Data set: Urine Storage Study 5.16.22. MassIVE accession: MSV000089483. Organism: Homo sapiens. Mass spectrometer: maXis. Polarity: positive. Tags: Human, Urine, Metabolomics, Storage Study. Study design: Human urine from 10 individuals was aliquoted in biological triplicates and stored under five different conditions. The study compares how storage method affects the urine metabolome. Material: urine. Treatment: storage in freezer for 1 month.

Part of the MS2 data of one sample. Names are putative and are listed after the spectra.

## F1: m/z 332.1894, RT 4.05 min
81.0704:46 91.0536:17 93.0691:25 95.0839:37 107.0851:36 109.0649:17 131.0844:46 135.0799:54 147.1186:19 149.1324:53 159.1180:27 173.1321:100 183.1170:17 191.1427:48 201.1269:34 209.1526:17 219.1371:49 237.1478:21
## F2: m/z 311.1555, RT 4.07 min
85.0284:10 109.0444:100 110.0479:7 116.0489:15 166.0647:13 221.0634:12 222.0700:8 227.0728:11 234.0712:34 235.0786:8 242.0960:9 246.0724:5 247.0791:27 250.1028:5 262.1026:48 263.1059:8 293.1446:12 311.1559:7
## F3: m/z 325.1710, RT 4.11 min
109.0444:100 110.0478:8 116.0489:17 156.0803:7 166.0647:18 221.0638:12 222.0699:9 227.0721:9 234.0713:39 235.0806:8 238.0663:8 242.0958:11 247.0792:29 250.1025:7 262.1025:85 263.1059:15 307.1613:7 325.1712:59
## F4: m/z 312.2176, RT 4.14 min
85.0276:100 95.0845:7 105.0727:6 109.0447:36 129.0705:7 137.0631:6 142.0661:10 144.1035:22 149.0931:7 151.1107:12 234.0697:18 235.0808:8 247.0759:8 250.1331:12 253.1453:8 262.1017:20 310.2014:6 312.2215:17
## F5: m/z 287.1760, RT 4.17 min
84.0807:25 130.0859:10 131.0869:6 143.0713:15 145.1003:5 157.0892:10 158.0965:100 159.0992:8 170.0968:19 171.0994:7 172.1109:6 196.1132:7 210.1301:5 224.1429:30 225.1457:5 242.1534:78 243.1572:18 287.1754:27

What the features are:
F1 (332.1894): The ion is C16H30NO4S+.
Peak assignments: m/z 237.1478 C14H21O3+ loss of C2H9NOS; m/z 219.1371 C14H19O2+ loss of C2H11NO2S; m/z 209.1526 C13H21O2+ loss of C3H9NO2S; m/z 201.1269 C14H17O+ loss of C2H13NO3S; m/z 191.1427 C13H19O+ loss of C3H11NO3S; m/z 183.1170 C14H15+ loss of C2H15NO4S; m/z 173.1321 C13H17+ loss of C3H13NO4S; m/z 149.1324 C11H17+ loss of C5H13NO4S; m/z 135.0799 C9H11O+ loss of C7H19NO3S; m/z 131.0844 C10H11+; m/z 109.0649 C7H9O+; m/z 107.0851 C8H11+; m/z 93.0691 C7H9+; m/z 91.0536 C7H7+; m/z 81.0704 C6H9+
F2 (311.1555): C19H19FN2O, [M+H]+: N-desmethyl-citalopram or an isomer (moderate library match). CNCCCC1(c2ccc(F)cc2)OCc2cc(C#N)ccc21.
Peak assignments: m/z 311.1559 C19H20FN2O+ precursor; m/z 293.1446 C19H18FN2+ loss of H2O; m/z 262.1026 C18H13FN+ loss of CH7NO; m/z 250.1028 C17H13FN+ loss of C2H7NO; m/z 247.0791 C17H10FN+•; m/z 234.0712 C16H9FN+ loss of C3H11NO; m/z 227.0728 C14H10FNO+•; m/z 221.0634 C15H8FN+•; m/z 166.0647 C12H8N+ loss of C7H12FNO; m/z 116.0489 C8H6N+ loss of C11H14FNO; m/z 109.0444 C7H6F+
F3 (325.1710): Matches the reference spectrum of Citalopram. Formula C20H21FN2O, ion [M+H]+, structure O1Cc2cc(C#N)ccc2C1(CCCN(C)C)c1ccc(F)cc1. Class: Benzenoids > Benzene and substituted derivatives.
Peak assignments: m/z 325.1712 C20H22FN2O+ precursor; m/z 262.1025 C18H13FN+ loss of C2H9NO; m/z 250.1025 C17H13FN+ loss of C3H9NO; m/z 247.0792 C17H10FN+•; m/z 238.0663 C15H9FNO+ from *C1(c2ccc(F)cc2)OCc2cc(C#N)ccc21; m/z 221.0638 C15H8FN+•; m/z 166.0647 C12H8N+ loss of C8H14FNO; m/z 156.0803 C11H10N+ loss of C9H12FNO; m/z 116.0489 C8H6N+; m/z 109.0444 C7H6F+ fluorobenzyl
F4 (312.2176): The ion is C17H30NO4+. Class: Fatty Acyls.
Peak assignments: m/z 151.1107 C10H15O+ loss of C7H15NO3; m/z 129.0705 C10H9+ loss of C7H21NO4; m/z 95.0845 C7H11+; m/z 85.0276 C4H5O2+
F5 (287.1760): The ion is C17H23N2O2+. Class: Carboxylic acids and derivatives.
Peak assignments: m/z 287.1754 C17H23N2O2+ precursor; m/z 242.1534 C16H20NO+ loss of CH3NO; m/z 224.1429 C16H18N+ loss of CH5NO2; m/z 172.1109 C12H14N+ loss of C5H9NO2; m/z 170.0968 C12H12N+ loss of C5H11NO2; m/z 158.0965 C11H12N+ loss of C6H11NO2; m/z 145.1003 C11H13+ loss of C6H10N2O2; m/z 130.0859 C6H12NO2+ loss of C11H11N; m/z 84.0807 C5H10N+
